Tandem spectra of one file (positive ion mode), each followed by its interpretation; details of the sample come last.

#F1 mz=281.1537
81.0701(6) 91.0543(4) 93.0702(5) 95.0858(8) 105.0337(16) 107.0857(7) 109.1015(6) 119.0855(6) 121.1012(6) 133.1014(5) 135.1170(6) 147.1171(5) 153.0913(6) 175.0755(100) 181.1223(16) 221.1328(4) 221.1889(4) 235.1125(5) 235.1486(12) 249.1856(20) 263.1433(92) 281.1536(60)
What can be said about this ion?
Composition C19H21O2+; not identified further. Eluted at 10.4 min.
Peak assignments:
m/z 81.0701 C6H9+
m/z 93.0702 C7H9+
m/z 95.0858 C7H11+
m/z 105.0337 C7H5O+
m/z 107.0857 C8H11+
m/z 109.1015 C8H13+
m/z 119.0855 C9H11+
m/z 121.1012 C9H13+
m/z 133.1014 C10H13+
m/z 135.1170 C10H15+
m/z 147.1171 C11H15+
m/z 153.0913 C9H13O2+
m/z 175.0755 C11H11O2+
m/z 181.1223 C11H17O2+
m/z 221.1328 C17H17+
m/z 235.1125 C17H15O+
m/z 235.1486 C18H19+
m/z 263.1433 C19H19O+
m/z 281.1536 C19H21O2+ (precursor)

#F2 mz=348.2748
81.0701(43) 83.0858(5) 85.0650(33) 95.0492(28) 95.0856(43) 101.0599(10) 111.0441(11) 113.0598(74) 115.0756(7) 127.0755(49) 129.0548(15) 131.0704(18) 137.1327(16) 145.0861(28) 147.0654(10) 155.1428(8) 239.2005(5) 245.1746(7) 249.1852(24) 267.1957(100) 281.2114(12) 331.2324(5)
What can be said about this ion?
Ion C18H38NO5+, likely [M+NH4]+ of C18H34O5; structure open. Eluted at 10.4 min.
Peak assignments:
m/z 81.0701 C6H9+
m/z 83.0858 C6H11+
m/z 85.0650 C5H9O+
m/z 95.0492 C6H7O+
m/z 95.0856 C7H11+
m/z 101.0599 C5H9O2+
m/z 111.0441 C6H7O2+
m/z 113.0598 C6H9O2+
m/z 115.0756 C6H11O2+
m/z 127.0755 C7H11O2+
m/z 129.0548 C6H9O3+
m/z 131.0704 C6H11O3+
m/z 137.1327 C10H17+
m/z 145.0861 C7H13O3+
m/z 147.0654 C6H11O4+
m/z 155.1428 C10H19O+
m/z 239.2005 C15H27O2+
m/z 245.1746 C13H25O4+
m/z 249.1852 C16H25O2+
m/z 267.1957 C16H27O3+
m/z 281.2114 C17H29O3+

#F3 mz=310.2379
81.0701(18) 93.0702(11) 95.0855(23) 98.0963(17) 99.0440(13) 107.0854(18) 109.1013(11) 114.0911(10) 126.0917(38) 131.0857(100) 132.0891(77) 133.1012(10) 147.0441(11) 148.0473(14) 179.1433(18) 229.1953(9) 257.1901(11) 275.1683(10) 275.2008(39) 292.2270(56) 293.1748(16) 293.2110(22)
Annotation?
Composition C18H32NO3+; not identified further. Eluted at 9.8 min.
Peak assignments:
m/z 81.0701 C6H9+
m/z 93.0702 C7H9+
m/z 95.0855 C7H11+
m/z 99.0440 C5H7O2+
m/z 107.0854 C8H11+
m/z 109.1013 C8H13+
m/z 131.0857 C10H11+
m/z 133.1012 C10H13+
m/z 147.0441 C9H7O2+
m/z 179.1433 C12H19O+
m/z 229.1953 C17H25+
m/z 257.1901 C18H25O+
m/z 275.2008 C18H27O2+
m/z 292.2270 C18H30NO2+
m/z 293.2110 C18H29O3+

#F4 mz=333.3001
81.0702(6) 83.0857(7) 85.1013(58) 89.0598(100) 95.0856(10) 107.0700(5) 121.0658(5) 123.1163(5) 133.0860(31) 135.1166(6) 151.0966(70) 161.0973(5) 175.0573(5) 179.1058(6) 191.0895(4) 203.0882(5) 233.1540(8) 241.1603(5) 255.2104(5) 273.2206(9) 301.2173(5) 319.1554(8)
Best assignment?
Ion C19H41O4+, likely [M+H]+ of C19H40O4; structure open. Likely class: Organooxygen compounds. Eluted at 11.0 min.
Possible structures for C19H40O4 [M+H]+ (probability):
51% 2-[2-(2-tridecoxyethoxy)ethoxy]ethanol, CCCCCCCCCCCCCOCCOCCOCCO
49% not listed
Peak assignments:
m/z 81.0702 C6H9+
m/z 83.0857 C6H11+
m/z 85.1013 C6H13+
m/z 95.0856 C7H11+
m/z 107.0700 C4H11O3+
m/z 123.1163 C9H15+
m/z 135.1166 C10H15+
m/z 151.0966 C6H15O4+

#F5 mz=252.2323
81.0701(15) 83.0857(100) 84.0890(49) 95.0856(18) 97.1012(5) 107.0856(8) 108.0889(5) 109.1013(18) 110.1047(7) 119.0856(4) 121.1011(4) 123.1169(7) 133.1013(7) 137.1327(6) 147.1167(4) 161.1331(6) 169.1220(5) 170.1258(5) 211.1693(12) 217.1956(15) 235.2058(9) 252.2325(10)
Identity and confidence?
Composition C16H30NO+; not identified further. Eluted at 10.2 min.
Peak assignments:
m/z 81.0701 C6H9+
m/z 83.0857 C6H11+
m/z 95.0856 C7H11+
m/z 97.1012 C7H13+
m/z 107.0856 C8H11+
m/z 109.1013 C8H13+
m/z 121.1011 C9H13+
m/z 123.1169 C9H15+
m/z 133.1013 C10H13+
m/z 137.1327 C10H17+
m/z 217.1956 C16H25+
m/z 235.2058 C16H27O+
m/z 252.2325 C16H30NO+ (precursor)

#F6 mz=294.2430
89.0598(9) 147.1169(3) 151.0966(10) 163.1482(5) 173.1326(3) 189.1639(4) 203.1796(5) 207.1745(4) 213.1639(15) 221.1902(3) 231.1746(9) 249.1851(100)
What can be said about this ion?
Composition C18H32NO2+; not identified further. Eluted at 10.0 min.
Peak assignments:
m/z 163.1482 C12H19+
m/z 203.1796 C15H23+
m/z 213.1639 C16H21+
m/z 231.1746 C16H23O+
m/z 249.1851 C16H25O2+

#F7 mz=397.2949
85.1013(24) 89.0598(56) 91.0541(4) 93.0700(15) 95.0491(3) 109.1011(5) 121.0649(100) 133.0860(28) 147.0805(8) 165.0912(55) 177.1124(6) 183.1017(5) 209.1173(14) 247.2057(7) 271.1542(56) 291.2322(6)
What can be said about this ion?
Composition C23H41O5+; not identified further. Eluted at 10.8 min.
Peak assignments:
m/z 85.1013 C6H13+
m/z 93.0700 C7H9+
m/z 109.1011 C8H13+
m/z 121.0649 C8H9O+
m/z 147.0805 C10H11O+
m/z 165.0912 C10H13O2+
m/z 183.1017 C10H15O3+
m/z 209.1173 C12H17O3+
m/z 247.2057 C17H27O+
m/z 271.1542 C14H23O5+
m/z 291.2322 C19H31O2+

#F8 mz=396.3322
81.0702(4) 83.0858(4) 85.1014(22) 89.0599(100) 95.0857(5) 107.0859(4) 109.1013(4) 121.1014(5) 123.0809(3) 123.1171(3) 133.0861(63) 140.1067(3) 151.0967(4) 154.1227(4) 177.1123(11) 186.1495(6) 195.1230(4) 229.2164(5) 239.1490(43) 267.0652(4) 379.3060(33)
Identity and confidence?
Ion C20H46NO6+, likely [M+NH4]+ of C20H42O6; structure open. Likely class: Organooxygen compounds. Eluted at 10.4 min.
Possible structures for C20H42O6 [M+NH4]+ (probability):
52% 2-[2-[2-[2-(2-decoxyethoxy)ethoxy]ethoxy]ethoxy]ethanol, CCCCCCCCCCOCCOCCOCCOCCOCCO
6% CCCCC(C)CCCCOCCOCCOCCOCCOCCO
5% CCCCCCC(C)CCOCCOCCOCCOCCOCCO
4% CC(C)CCCCCCCOCCOCCOCCOCCOCCO
4% CCCCCC(C)CCCOCCOCCOCCOCCOCCO
29% not listed
Peak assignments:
m/z 81.0702 C6H9+
m/z 83.0858 C6H11+
m/z 85.1014 C6H13+
m/z 89.0599 C4H9O2+
m/z 95.0857 C7H11+
m/z 121.1014 C9H13+
m/z 133.0861 C6H13O3+
m/z 151.0967 C6H15O4+
m/z 177.1123 C8H17O4+
m/z 186.1495 C10H20NO2+
m/z 195.1230 C8H19O5+
m/z 239.1490 C10H23O6+
m/z 379.3060 C20H43O6+

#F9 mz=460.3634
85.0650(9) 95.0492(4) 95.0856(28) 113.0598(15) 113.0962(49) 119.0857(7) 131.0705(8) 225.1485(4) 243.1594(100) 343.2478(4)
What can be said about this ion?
Composition C25H50NO6+; not identified further. Eluted at 11.2 min.
Peak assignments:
m/z 85.0650 C5H9O+
m/z 95.0492 C6H7O+
m/z 95.0856 C7H11+
m/z 113.0598 C6H9O2+
m/z 113.0962 C7H13O+
m/z 119.0857 C9H11+
m/z 131.0705 C6H11O3+
m/z 225.1485 C13H21O3+
m/z 243.1594 C13H23O4+

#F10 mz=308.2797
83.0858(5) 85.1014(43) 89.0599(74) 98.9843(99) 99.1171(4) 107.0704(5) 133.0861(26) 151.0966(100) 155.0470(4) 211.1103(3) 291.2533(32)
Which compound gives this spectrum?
Ion C16H38NO4+, likely [M+NH4]+ of C16H34O4; structure open. Likely class: Organooxygen compounds. Eluted at 10.2 min.
Possible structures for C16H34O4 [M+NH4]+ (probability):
18% 2-[2-(2-decoxyethoxy)ethoxy]ethanol, CCCCCCCCCCOCCOCCOCCO
8% 2-[2-[2-(8-methylnonoxy)ethoxy]ethoxy]ethanol, CC(C)CCCCCCCOCCOCCOCCO
4% 2-[2-[2-(2-methylnonoxy)ethoxy]ethoxy]ethanol, CCCCCCCC(C)COCCOCCOCCO
3% 2-[2-[2-(3-methylnonoxy)ethoxy]ethoxy]ethanol, CCCCCCC(C)CCOCCOCCOCCO
67% not listed
Peak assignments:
m/z 83.0858 C6H11+
m/z 85.1014 C6H13+
m/z 107.0704 C4H11O3+
m/z 151.0966 C6H15O4+
m/z 291.2533 C16H35O4+

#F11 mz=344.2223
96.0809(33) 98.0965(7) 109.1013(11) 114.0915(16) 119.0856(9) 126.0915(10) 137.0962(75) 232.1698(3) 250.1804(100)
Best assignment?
Composition C21H30NO3+; not identified further. Eluted at 10.4 min.
Peak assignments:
m/z 96.0809 C6H10N+
m/z 98.0965 C6H12N+
m/z 109.1013 C8H13+
m/z 114.0915 C6H12NO+
m/z 119.0856 C9H11+
m/z 126.0915 C7H12NO+
m/z 137.0962 C9H13O+
m/z 250.1804 C15H24NO2+

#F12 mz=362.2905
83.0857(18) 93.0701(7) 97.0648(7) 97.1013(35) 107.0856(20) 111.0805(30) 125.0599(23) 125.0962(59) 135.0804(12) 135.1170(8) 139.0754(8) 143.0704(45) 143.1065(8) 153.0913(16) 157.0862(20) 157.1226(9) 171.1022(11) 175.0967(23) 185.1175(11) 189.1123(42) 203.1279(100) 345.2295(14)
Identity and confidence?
Ion C19H40NO5+, likely [M+NH4]+ of C19H36O5; structure open. Eluted at 10.0 min.
Peak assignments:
m/z 83.0857 C6H11+
m/z 93.0701 C7H9+
m/z 97.0648 C6H9O+
m/z 97.1013 C7H13+
m/z 107.0856 C8H11+
m/z 111.0805 C7H11O+
m/z 125.0599 C7H9O2+
m/z 125.0962 C8H13O+
m/z 135.0804 C9H11O+
m/z 135.1170 C10H15+
m/z 139.0754 C8H11O2+
m/z 143.0704 C7H11O3+
m/z 143.1065 C8H15O2+
m/z 153.0913 C9H13O2+
m/z 157.0862 C8H13O3+
m/z 157.1226 C9H17O2+
m/z 171.1022 C9H15O3+
m/z 175.0967 C8H15O4+
m/z 185.1175 C10H17O3+
m/z 189.1123 C9H17O4+
m/z 203.1279 C10H19O4+

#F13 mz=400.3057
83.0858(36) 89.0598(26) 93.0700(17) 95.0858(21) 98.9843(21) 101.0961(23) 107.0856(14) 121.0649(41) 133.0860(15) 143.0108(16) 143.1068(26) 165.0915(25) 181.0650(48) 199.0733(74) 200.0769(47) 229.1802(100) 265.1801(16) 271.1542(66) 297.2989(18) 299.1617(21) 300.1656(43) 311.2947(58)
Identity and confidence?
Ion C22H42NO5+, likely [M+NH4]+ of C22H38O5; structure open. Eluted at 10.5 min.
Possible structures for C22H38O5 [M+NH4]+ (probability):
11% Triton X-45(n=4), CC(C)(C)CC(C)(C)c1ccc(OCCOCCOCCOCCO)cc1
89% not listed
Peak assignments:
m/z 83.0858 C6H11+
m/z 93.0700 C7H9+
m/z 95.0858 C7H11+
m/z 101.0961 C6H13O+
m/z 107.0856 C8H11+
m/z 121.0649 C8H9O+
m/z 143.1068 C8H15O2+
m/z 165.0915 C10H13O2+
m/z 229.1802 C13H25O3+
m/z 271.1542 C14H23O5+
m/z 311.2947 C20H39O2+

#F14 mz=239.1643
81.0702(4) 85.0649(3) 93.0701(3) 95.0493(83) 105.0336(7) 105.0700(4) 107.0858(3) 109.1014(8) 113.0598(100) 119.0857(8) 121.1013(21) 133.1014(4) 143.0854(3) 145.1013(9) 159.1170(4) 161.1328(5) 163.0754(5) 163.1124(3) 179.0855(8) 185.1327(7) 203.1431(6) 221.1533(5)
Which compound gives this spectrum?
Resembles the [M+H]+ spectrum of 7-methylidene-10-oxo-4-propan-2-ylundec-5-enoic acid (C=C(C=CC(CCC(=O)O)C(C)C)CCC(C)=O, m/z 253.1798); the precursor differs by -CH2. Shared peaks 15, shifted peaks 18. Ion C14H23O3+, neutral C14H22O3. The scaffold is a hypothesis. Eluted at 10.2 min.
Peak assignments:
m/z 81.0702 C6H9+
m/z 85.0649 C5H9O+
m/z 93.0701 C7H9+
m/z 95.0493 C6H7O+
m/z 105.0700 C8H9+
m/z 107.0858 C8H11+
m/z 109.1014 C8H13+
m/z 113.0598 C6H9O2+
m/z 119.0857 C9H11+
m/z 121.1013 C9H13+
m/z 133.1014 C10H13+
m/z 143.0854 C11H11+
m/z 145.1013 C11H13+
m/z 159.1170 C12H15+
m/z 161.1328 C12H17+
m/z 163.1124 C11H15O+
m/z 185.1327 C14H17+
m/z 203.1431 C14H19O+
m/z 221.1533 C14H21O2+

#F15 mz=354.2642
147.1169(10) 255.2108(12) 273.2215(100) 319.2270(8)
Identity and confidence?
Composition C20H36NO4+; not identified further. Likely class: Prenol lipids. Eluted at 9.9 min.
Peak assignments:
m/z 147.1169 C11H15+
m/z 255.2108 C19H27+
m/z 273.2215 C19H29O+
m/z 319.2270 C20H31O3+

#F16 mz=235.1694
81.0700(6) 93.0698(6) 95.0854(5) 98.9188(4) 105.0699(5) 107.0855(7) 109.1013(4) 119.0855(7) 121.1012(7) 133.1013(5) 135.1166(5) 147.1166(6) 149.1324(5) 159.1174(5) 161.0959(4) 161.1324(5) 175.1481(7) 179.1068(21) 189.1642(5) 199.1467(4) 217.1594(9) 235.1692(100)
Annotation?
Composition C15H23O2+; not identified further. Eluted at 10.4 min.
Peak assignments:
m/z 81.0700 C6H9+
m/z 93.0698 C7H9+
m/z 95.0854 C7H11+
m/z 105.0699 C8H9+
m/z 107.0855 C8H11+
m/z 109.1013 C8H13+
m/z 119.0855 C9H11+
m/z 121.1012 C9H13+
m/z 133.1013 C10H13+
m/z 135.1166 C10H15+
m/z 147.1166 C11H15+
m/z 149.1324 C11H17+
m/z 159.1174 C12H15+
m/z 161.0959 C11H13O+
m/z 161.1324 C12H17+
m/z 175.1481 C13H19+
m/z 179.1068 C11H15O2+
m/z 189.1642 C14H21+
m/z 217.1594 C15H21O+
m/z 235.1692 C15H23O2+ (precursor)

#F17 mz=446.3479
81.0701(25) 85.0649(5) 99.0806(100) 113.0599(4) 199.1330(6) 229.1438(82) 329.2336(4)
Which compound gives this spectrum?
Composition C24H48NO6+; not identified further. Eluted at 11.0 min.
Peak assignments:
m/z 81.0701 C6H9+
m/z 85.0649 C5H9O+
m/z 99.0806 C6H11O+
m/z 113.0599 C6H9O2+
m/z 199.1330 C11H19O3+
m/z 229.1438 C12H21O4+
m/z 329.2336 C18H33O5+

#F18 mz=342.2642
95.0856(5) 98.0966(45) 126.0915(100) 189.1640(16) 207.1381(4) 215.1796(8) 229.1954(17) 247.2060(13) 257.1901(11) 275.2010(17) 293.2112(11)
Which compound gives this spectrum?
Composition C19H36NO4+; not identified further. Eluted at 10.5 min.
Peak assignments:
m/z 95.0856 C7H11+
m/z 215.1796 C16H23+
m/z 229.1954 C17H25+
m/z 247.2060 C17H27O+
m/z 257.1901 C18H25O+
m/z 275.2010 C18H27O2+
m/z 293.2112 C18H29O3+

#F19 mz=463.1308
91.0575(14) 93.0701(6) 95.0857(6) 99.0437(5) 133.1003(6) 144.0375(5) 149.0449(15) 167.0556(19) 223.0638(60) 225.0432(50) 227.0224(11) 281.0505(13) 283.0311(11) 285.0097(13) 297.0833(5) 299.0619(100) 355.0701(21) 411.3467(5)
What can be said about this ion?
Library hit: CC1CN(c2ccc(OC(F)(F)F)cc2)CC(C)N1S(=O)(=O)c1cccc2c1CC(C(=O)O)C2; C23H25F3N2O5S; [M+H-2H2O]+. Eluted at 11.0 min.
Peak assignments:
m/z 91.0575 C4H11S+
m/z 281.0505 C16H11NO2S+•

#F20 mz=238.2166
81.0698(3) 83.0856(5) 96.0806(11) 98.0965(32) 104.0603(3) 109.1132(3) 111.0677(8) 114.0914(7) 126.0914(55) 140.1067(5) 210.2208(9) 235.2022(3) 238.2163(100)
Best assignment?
Composition C15H28NO+; not identified further. Eluted at 10.8 min.
Peak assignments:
m/z 81.0698 C6H9+
m/z 83.0856 C6H11+
m/z 96.0806 C6H10N+
m/z 98.0965 C6H12N+
m/z 114.0914 C6H12NO+
m/z 126.0914 C7H12NO+
m/z 140.1067 C8H14NO+
m/z 238.2163 C15H28NO+ (precursor)

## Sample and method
Source given for the study: environmental samples
Mass spectrometer: Q Exactive
Study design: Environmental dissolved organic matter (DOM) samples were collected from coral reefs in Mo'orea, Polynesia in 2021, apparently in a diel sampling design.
Setting: coral reef
Material: reef water dissolved organic matter
Title: Moorea2021 Diel PearlJam Recharge
